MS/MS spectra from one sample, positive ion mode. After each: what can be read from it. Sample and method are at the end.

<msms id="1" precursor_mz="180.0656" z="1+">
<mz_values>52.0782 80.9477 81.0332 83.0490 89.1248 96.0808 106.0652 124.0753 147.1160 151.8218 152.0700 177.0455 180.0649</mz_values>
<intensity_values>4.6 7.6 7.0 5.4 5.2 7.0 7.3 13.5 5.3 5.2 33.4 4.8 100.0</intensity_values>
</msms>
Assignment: The ion is C9H10NO3+. Estimated probability 0.99. RT = 7.8 min.
Peak formulas, by exact mass: 81.0332: C5H5O+ (loss of C4H5NO2) | 83.0490: C5H7O+ (loss of C4H3NO2) | 96.0808: C6H10N+ (loss of C3O3) | 106.0652: C7H8N+ (loss of C2H2O3) | 124.0753: C7H10NO+ (loss of C2O2) | 152.0700: C8H10NO2+ (loss of CO) | 180.0649: C9H10NO3+ precursor

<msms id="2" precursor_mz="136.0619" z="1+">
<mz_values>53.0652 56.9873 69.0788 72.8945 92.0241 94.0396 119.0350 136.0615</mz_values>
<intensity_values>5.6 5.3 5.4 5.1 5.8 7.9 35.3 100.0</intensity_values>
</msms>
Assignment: The ion is C5H6N5+. Estimated probability 1.00. RT = 7.8 min.
Peak formulas, by exact mass: 92.0241: C4H2N3+ (loss of CH4N2) | 94.0396: C4H4N3+ (loss of CH2N2) | 119.0350: C5H3N4+ (loss of NH3) | 136.0615: C5H6N5+ precursor

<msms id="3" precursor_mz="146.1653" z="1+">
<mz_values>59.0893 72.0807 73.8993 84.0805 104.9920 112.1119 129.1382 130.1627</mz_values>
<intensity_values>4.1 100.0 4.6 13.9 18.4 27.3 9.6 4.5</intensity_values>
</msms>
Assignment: spermidine, NCCCCNCCCN; C7H19N3, [M+H]+. No standard was run. Class: Organonitrogen compounds. Estimated probability 0.95. RT = 7.8 min.
Peak formulas, by exact mass: 72.0807: C4H10N+ (loss of C3H10N2) | 129.1382: C7H17N2+ (loss of NH3)
Candidates for C7H19N3 [M+H]+, with the chance of each: spermidine, NCCCCNCCCN, p=0.95 | not listed, p=0.05

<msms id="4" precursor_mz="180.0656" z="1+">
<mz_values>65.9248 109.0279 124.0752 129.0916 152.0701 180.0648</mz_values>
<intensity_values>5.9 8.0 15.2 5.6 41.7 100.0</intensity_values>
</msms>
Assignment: C9H10NO3+; most likely C9H9NO3 as [M+H]+. No structure assigned. Estimated probability 0.91. RT = 7.7 min.
Peak formulas, by exact mass: 109.0279: C6H5O2+ (loss of C3H5NO) | 124.0752: C7H10NO+ (loss of C2O2) | 152.0701: C8H10NO2+ (loss of CO) | 180.0648: C9H10NO3+ precursor
Candidates for C9H9NO3 [M+H]+, with the chance of each: 5-hydroxy-6-methoxy-1,3-dihydroindol-2-one, COc1cc2c(cc1O)CC(=O)N2, p=0.07 | 5-hydroxy-3-methyl-3,4-dihydro-1,4-benzoxazin-2-one, CC1Nc2c(O)cccc2OC1=O, p=0.04 | not listed, p=0.89

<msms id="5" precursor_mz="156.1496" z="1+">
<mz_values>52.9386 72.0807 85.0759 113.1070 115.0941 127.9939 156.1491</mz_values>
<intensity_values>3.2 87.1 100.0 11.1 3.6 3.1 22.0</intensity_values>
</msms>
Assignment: C8H18N3+; most likely C8H17N3 as [M+H]+. No structure assigned. Estimated probability 0.93. RT = 7.8 min.
Peak formulas, by exact mass: 72.0807: C4H10N+ (loss of C4H8N2) | 85.0759: C4H9N2+ (loss of C4H9N) | 113.1070: C6H13N2+ (loss of C2H5N) | 156.1491: C8H18N3+ precursor

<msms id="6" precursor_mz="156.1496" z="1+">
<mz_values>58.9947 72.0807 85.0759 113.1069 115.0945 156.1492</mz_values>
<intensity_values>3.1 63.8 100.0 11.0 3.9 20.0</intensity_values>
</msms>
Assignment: C8H18N3+; most likely C8H17N3 as [M+H]+. No structure assigned. Estimated probability 0.93. RT = 7.8 min.
Peak formulas, by exact mass: 72.0807: C4H10N+ (loss of C4H8N2) | 85.0759: C4H9N2+ (loss of C4H9N) | 113.1069: C6H13N2+ (loss of C2H5N) | 156.1492: C8H18N3+ precursor

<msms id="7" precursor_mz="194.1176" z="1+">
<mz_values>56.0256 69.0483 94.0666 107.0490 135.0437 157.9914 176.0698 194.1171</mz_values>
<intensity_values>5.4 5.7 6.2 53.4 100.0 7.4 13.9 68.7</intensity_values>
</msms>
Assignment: The ion is C11H16NO2+. Estimated probability 0.99. RT = 7.8 min.
Peak formulas, by exact mass: 107.0490: C7H7O+ (loss of C4H9NO) | 135.0437: C8H7O2+ (loss of C3H9N) | 194.1171: C11H16NO2+ precursor

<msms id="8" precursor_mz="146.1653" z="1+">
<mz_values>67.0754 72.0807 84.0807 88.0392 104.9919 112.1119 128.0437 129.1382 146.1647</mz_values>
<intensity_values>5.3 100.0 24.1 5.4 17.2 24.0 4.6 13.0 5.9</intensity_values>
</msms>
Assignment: spermidine, NCCCCNCCCN; C7H19N3, [M+H]+. No standard was run. Class: Organonitrogen compounds. Estimated probability 0.95. RT = 7.7 min.
Peak formulas, by exact mass: 72.0807: C4H10N+ (loss of C3H10N2) | 129.1382: C7H17N2+ (loss of NH3) | 146.1647: C7H20N3+ precursor
Candidates for C7H19N3 [M+H]+, with the chance of each: spermidine, NCCCCNCCCN, p=0.95 | not listed, p=0.05

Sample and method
MS platform: Thermo Fusion
Run details: run type: standard; method: positive ion mode; material: metabolite standards
Project: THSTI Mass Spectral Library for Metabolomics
